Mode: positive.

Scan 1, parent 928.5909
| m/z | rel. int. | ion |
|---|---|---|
| 59.0633 | 52 |  |
| 647.5074 | 58 | C36H71O9+ |
| 651.5314 | 999 |  |
| 868.5133 | 71 |  |
| 869.3695 | 83 |  |
| 911.5370 | 35 |  |
| 911.5663 | 112 | C49H84O13P+ |
| 928.6037 | 326 |  |
Interpretation: phosphatidylinositol; PI 40:6; C49H83O13P; [M+NH4]+. Eluted at 345 s.

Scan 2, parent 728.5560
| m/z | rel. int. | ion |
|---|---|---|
| 292.3002 | 16 |  |
| 305.2841 | 11 |  |
| 337.2741 | 56 | C21H37O3+ |
| 339.2896 | 495 | C21H39O3+ |
| 385.2729 | 13 |  |
| 390.2772 | 271 |  |
| 392.2952 | 26 |  |
| 462.2957 | 29 | C23H45NO6P+ |
| 526.2958 | 11 |  |
| 587.5399 | 154 | C39H71O3+ |
| 710.5510 | 21 | C41H77NO6P+ |
| 728.5588 | 999 | C41H79NO7P+ (precursor) |
Interpretation: Likely formula C41H78NO7P ([M+H]+, ion C41H79NO7P+). Eluted at 433 s.

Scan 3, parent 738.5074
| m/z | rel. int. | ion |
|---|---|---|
| 313.2763 | 113 | C22H35N+• |
| 597.4888 | 999 | C39H65O4+ |
| 738.5070 | 944 | C41H73NO8P+ (precursor) |
Interpretation: Lipid: PE 36:5 (C41H72NO8P, [M+H]+). Eluted at 358 s.

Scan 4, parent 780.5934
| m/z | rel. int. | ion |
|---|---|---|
| 124.9983 | 35 |  |
| 184.0727 | 999 | C5H15NO4P+ |
| 611.5291 | 74 |  |
| 638.5531 | 36 |  |
| 639.5321 | 602 |  |
Interpretation: The ion is best explained as C45H83NO7P+. Eluted at 410 s.

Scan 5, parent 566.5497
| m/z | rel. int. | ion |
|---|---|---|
| 252.2682 | 73 | C17H34N+ |
| 264.2688 | 787 | C18H34N+ |
| 282.2789 | 106 | C18H36NO+ |
| 518.5308 | 29 |  |
| 530.5261 | 127 |  |
| 548.5405 | 999 | C36H70NO2+ |
| 566.5509 | 207 | C36H72NO3+ (precursor) |
Interpretation: Head-group and chain ions give ceramide: Cer 18:1;O2/18:0, C36H71NO3, [M+H]+. Eluted at 442 s.

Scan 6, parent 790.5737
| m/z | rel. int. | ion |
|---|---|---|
| 184.0727 | 999 | C5H15NO4P+ |
| 185.0757 | 226 |  |
| 186.0770 | 85 |  |
| 385.2738 | 274 |  |
| 406.3070 | 133 | C21H45NO4P+ |
| 649.5402 | 107 |  |
Interpretation: Level 3: PC O-38:7 | C46H80NO7P | [M+H]+. Eluted at 443 s.

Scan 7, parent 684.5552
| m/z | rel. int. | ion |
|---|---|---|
| 131.0853 | 19 |  |
| 135.1177 | 17 |  |
| 159.1194 | 17 |  |
| 171.1169 | 17 |  |
| 227.1780 | 27 |  |
| 247.2450 | 16 |  |
| 265.2549 | 18 |  |
| 293.2280 | 49 | C22H29+ |
| 311.2367 | 97 | C22H31O+ |
| 339.2890 | 764 | C21H39O3+ |
| 385.2737 | 131 | C25H37O3+ |
| 649.5217 | 296 | C43H69O4+ |
| 667.5287 | 246 | C43H71O5+ |
| 684.5546 | 999 | C43H74NO5+ (precursor) |
Interpretation: Level 3: DG 18:1_22:6 | C43H70O5 | [M+NH4]+. Eluted at 451 s.

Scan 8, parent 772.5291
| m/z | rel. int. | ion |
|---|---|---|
| 135.1203 | 8 |  |
| 157.1036 | 11 |  |
| 290.2836 | 10 |  |
| 303.2707 | 13 |  |
| 354.2950 | 17 |  |
| 384.0518 | 9 |  |
| 385.2723 | 330 |  |
| 388.2628 | 196 |  |
| 508.2806 | 40 | C27H43NO6P+ |
| 580.5406 | 26 |  |
| 581.5413 | 94 |  |
| 582.5428 | 35 |  |
| 583.5253 | 27 |  |
| 583.5413 | 9 |  |
| 623.4920 | 9 |  |
| 623.5096 | 12 |  |
| 631.5068 | 127 |  |
| 772.5297 | 999 | C45H75NO7P+ (precursor) |
Interpretation: Likely formula C45H74NO7P ([M+H]+, ion C45H75NO7P+). Eluted at 374 s.

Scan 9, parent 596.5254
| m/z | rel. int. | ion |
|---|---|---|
| 57.0747 | 52 |  |
| 165.1353 | 46 |  |
| 249.1800 | 41 |  |
| 277.1800 | 161 | C17H25O3+ |
| 297.2483 | 27 |  |
| 299.2597 | 132 | C18H35O3+ |
| 311.2737 | 82 | C23H35+ |
| 325.2667 | 37 |  |
| 337.2750 | 179 | C21H37O3+ |
| 339.2909 | 30 |  |
| 463.4184 | 214 | C33H53N+• |
| 517.4603 | 35 | C34H61O3+ |
| 519.4770 | 846 | C34H63O3+ |
| 547.4736 | 693 | C35H63O4+ |
| 561.4852 | 261 | C36H65O4+ |
| 579.4957 | 398 | C36H67O5+ |
| 579.5165 | 37 |  |
| 596.5251 | 999 | C36H70NO5+ (precursor) |
Interpretation: Composition C36H70NO5+; not identified further. Eluted at 435 s.

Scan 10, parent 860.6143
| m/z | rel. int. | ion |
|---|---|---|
| 184.0736 | 180 | C5H15NO4P+ |
| 262.0553 | 5 |  |
| 385.2734 | 27 |  |
| 505.3466 | 15 | C30H50O4P+ |
| 569.3366 | 6 |  |
| 651.5388 | 6 |  |
| 677.4974 | 13 |  |
| 760.5762 | 60 |  |
| 760.6179 | 18 |  |
| 761.5591 | 20 |  |
| 761.5921 | 79 |  |
| 772.5808 | 43 |  |
| 773.5801 | 69 |  |
| 773.6070 | 24 |  |
| 800.4863 | 11 |  |
| 802.5981 | 7 |  |
| 816.5412 | 7 |  |
| 860.6154 | 999 | C50H87NO8P+ (precursor) |
Interpretation: Fragments are those of a phosphatidylcholine. Mass fits PC 42:7, C50H86NO8P, as [M+H]+. Eluted at 398 s.

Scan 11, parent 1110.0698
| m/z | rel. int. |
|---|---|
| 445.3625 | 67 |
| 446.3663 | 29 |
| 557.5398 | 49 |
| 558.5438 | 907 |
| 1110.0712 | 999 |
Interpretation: Not annotated. Eluted at 429 s.

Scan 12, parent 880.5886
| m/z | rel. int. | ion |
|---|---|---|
| 184.0733 | 143 | C5H15NO4P+ |
| 603.5345 | 461 | C39H71O4+ |
| 780.5550 | 13 |  |
| 781.5555 | 21 |  |
| 863.5628 | 70 | C45H84O13P+ |
| 880.5842 | 999 | C45H87NO13P+ (precursor) |
Interpretation: The ion is best explained as C45H87NO13P+. Eluted at 350 s.

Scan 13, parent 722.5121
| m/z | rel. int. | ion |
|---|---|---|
| 125.0001 | 52 | C2H6O4P+ |
| 131.0842 | 107 |  |
| 145.1032 | 43 |  |
| 184.0730 | 818 | C5H15NO4P+ |
| 185.0784 | 245 |  |
| 186.0802 | 164 |  |
| 201.1656 | 38 |  |
| 223.1031 | 43 |  |
| 235.1278 | 44 |  |
| 359.2593 | 999 | C23H35O3+ |
| 361.2689 | 41 |  |
| 364.2603 | 635 | C18H39NO4P+ |
| 482.2648 | 83 | C25H41NO6P+ |
| 581.4891 | 152 |  |
| 581.5151 | 217 |  |
| 607.5218 | 71 | C38H72O3P+ |
| 704.4932 | 76 |  |
| 705.4225 | 76 |  |
Interpretation: Composition C41H73NO7P+; not identified further. Eluted at 379 s.

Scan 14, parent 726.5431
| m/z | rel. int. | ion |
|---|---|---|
| 263.2399 | 14 |  |
| 292.3044 | 26 |  |
| 337.2732 | 371 | C21H37O3+ |
| 339.2909 | 91 | C21H39O3+ |
| 363.2895 | 13 |  |
| 388.2585 | 45 |  |
| 390.2757 | 192 | C20H41NO4P+ |
| 460.2792 | 19 |  |
| 464.3051 | 9 |  |
| 585.5238 | 127 | C39H69O3+ |
| 708.5229 | 11 |  |
| 726.5421 | 999 | C41H77NO7P+ (precursor) |
Interpretation: [M+H]+ of PE O-36:4, C41H76NO7P. Eluted at 409 s.

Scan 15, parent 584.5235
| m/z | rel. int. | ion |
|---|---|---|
| 57.0722 | 30 |  |
| 239.2363 | 32 |  |
| 285.2436 | 84 | C17H33O3+ |
| 311.2558 | 379 |  |
| 313.2744 | 523 | C19H37O3+ |
| 339.2879 | 76 | C21H39O3+ |
| 549.4858 | 999 | C35H65O4+ |
| 567.4924 | 99 |  |
| 584.5220 | 575 | C35H70NO5+ (precursor) |
Interpretation: Level 3: DG 16:0_16:1 | C35H66O5 | [M+NH4]+. Eluted at 448 s.

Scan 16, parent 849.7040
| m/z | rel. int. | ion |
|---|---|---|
| 184.0738 | 116 | C5H15NO4P+ |
| 762.6006 | 999 | C42H85NO8P+ |
| 791.6291 | 38 |  |
| 849.7055 | 48 | C47H98N2O8P+ (precursor) |
Interpretation: Composition C47H98N2O8P+; not identified further. Eluted at 439 s.

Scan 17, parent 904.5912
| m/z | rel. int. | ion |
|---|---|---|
| 341.3047 | 66 | C21H41O3+ |
| 627.5341 | 999 | C41H71O4+ |
| 887.5641 | 135 | C47H84O13P+ |
| 904.5934 | 110 | C47H87NO13P+ (precursor) |
Interpretation: Likely formula C47H83O13P ([M+NH4]+, ion C47H87NO13P+). Eluted at 348 s.

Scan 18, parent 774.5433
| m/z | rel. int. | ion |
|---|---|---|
| 184.0732 | 33 | C5H15NO4P+ |
| 292.3003 | 26 |  |
| 385.2740 | 690 |  |
| 390.2770 | 365 | C20H41NO4P+ |
| 508.2814 | 49 | C27H43NO6P+ |
| 633.5239 | 212 | C43H69O3+ |
| 756.5313 | 28 | C45H75NO6P+ |
| 774.5431 | 999 | C45H77NO7P+ (precursor) |
Interpretation: Likely formula C45H76NO7P ([M+H]+, ion C45H77NO7P+). Eluted at 398 s.

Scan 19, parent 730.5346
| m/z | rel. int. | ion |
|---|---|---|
| 184.0735 | 145 | C5H15NO4P+ |
| 265.2747 | 20 |  |
| 327.2891 | 23 |  |
| 550.5471 | 28 |  |
| 589.5192 | 999 | C38H69O4+ |
| 712.5970 | 83 |  |
Interpretation: Composition C40H77NO8P+; not identified further. Eluted at 404 s.

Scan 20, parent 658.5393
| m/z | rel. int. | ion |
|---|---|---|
| 171.1170 | 20 |  |
| 211.1471 | 20 |  |
| 227.1820 | 27 |  |
| 239.2406 | 29 |  |
| 293.2281 | 75 | C22H29+ |
| 311.2354 | 120 | C22H31O+ |
| 313.2750 | 999 | C19H37O3+ |
| 385.2740 | 190 | C25H37O3+ |
| 623.4998 | 154 |  |
| 641.5157 | 242 | C41H69O5+ |
| 656.4576 | 27 |  |
| 658.5405 | 940 | C41H72NO5+ (precursor) |
Interpretation: DG 16:0_22:6, C41H68O5, [M+NH4]+; diacylglycerol by its class-specific fragments. Eluted at 445 s.

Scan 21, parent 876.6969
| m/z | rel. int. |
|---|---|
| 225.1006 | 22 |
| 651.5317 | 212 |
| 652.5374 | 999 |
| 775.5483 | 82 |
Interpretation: No confident match or formula. Eluted at 411 s.

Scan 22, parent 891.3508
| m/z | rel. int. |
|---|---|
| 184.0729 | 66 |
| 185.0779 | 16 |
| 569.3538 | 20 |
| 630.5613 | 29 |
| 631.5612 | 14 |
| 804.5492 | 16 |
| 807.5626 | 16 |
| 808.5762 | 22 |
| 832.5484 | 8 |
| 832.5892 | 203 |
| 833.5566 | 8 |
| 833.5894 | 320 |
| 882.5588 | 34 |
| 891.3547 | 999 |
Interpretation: No annotation. Eluted at 360 s.

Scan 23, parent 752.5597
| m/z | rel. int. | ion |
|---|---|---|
| 119.0847 | 5 |  |
| 157.1042 | 6 |  |
| 203.1781 | 9 |  |
| 233.1877 | 8 |  |
| 269.2231 | 7 |  |
| 277.2191 | 6 |  |
| 294.3144 | 16 | C20H40N+ |
| 307.3009 | 13 | C21H39O+ |
| 330.2822 | 6 |  |
| 361.2732 | 206 | C23H37O3+ |
| 392.2917 | 145 | C20H43NO4P+ |
| 466.3273 | 8 |  |
| 484.2794 | 28 |  |
| 611.5391 | 70 | C41H71O3+ |
| 734.5502 | 13 | C43H77NO6P+ |
| 735.4913 | 28 |  |
| 742.5315 | 5 |  |
| 752.5486 | 999 |  |
Interpretation: [M+H]+ of PE O-38:5, C43H78NO7P. Eluted at 438 s.

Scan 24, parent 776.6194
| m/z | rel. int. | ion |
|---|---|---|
| 184.0728 | 581 | C5H15NO4P+ |
| 294.3171 | 32 |  |
| 313.2711 | 52 |  |
| 385.2745 | 999 | C25H37O3+ |
| 392.2932 | 465 |  |
| 446.2025 | 46 |  |
| 508.2801 | 49 |  |
| 579.5244 | 52 |  |
| 591.3574 | 30 |  |
| 635.5404 | 261 | C36H76O6P+ |
| 635.5779 | 47 |  |
| 647.4444 | 94 |  |
| 716.4498 | 74 |  |
| 716.4620 | 48 |  |
| 716.4952 | 62 |  |
| 758.5178 | 26 |  |
Interpretation: phosphatidylcholine; PC 35:0; C43H86NO8P; [M+H]+. Sum composition; the individual chains are not resolved. Eluted at 449 s.

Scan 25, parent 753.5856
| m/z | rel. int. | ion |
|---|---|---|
| 310.2829 | 8 |  |
| 385.2765 | 7 |  |
| 387.2789 | 11 |  |
| 389.2877 | 7 |  |
| 570.5226 | 110 |  |
| 694.5124 | 178 | C38H74NNaO6P+ |
| 718.5795 | 9 |  |
| 736.4974 | 29 |  |
| 751.2040 | 7 |  |
| 753.5900 | 999 | C41H83N2NaO6P+ (precursor) |
Interpretation: [M+Na]+ of SM 36:1;O2, C41H83N2O6P. Eluted at 391 s.

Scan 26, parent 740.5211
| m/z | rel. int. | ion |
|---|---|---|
| 313.2734 | 114 | C19H37O3+ |
| 599.5029 | 999 | C39H67O4+ |
| 740.5219 | 554 | C41H75NO8P+ (precursor) |
Interpretation: Composition C41H75NO8P+; not identified further. Eluted at 381 s.

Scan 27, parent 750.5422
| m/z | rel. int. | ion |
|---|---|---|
| 266.2841 | 33 | C18H36N+ |
| 279.2672 | 28 |  |
| 361.2727 | 35 | C23H37O3+ |
| 364.2613 | 321 | C18H39NO4P+ |
| 387.2891 | 826 | C25H39O3+ |
| 390.2763 | 22 |  |
| 510.2976 | 57 | C27H45NO6P+ |
| 609.5224 | 234 |  |
| 732.5334 | 28 |  |
| 750.5417 | 999 | C43H77NO7P+ (precursor) |
Interpretation: Likely formula C43H76NO7P ([M+H]+, ion C43H77NO7P+). Eluted at 402 s.

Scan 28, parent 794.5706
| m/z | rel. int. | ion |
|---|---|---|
| 184.0726 | 318 | C5H15NO4P+ |
| 579.5432 | 72 |  |
| 651.5282 | 36 |  |
| 652.5425 | 25 |  |
| 653.5447 | 999 |  |
Interpretation: Composition C45H81NO8P+; not identified further. Likely class: Glycerophospholipids. Eluted at 436 s.

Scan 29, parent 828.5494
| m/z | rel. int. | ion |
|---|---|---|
| 146.9812 | 6 |  |
| 623.5025 | 20 |  |
| 645.4834 | 197 |  |
| 769.4767 | 201 | C43H71NaO8P+ |
| 828.5498 | 999 | C46H80NNaO8P+ (precursor) |
Interpretation: Likely formula C46H80NO8P ([M+Na]+, ion C46H80NNaO8P+). Likely class: Glycerophospholipids. Eluted at 365 s.

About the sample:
Method: positive mode
Run type: pooled QC
Title: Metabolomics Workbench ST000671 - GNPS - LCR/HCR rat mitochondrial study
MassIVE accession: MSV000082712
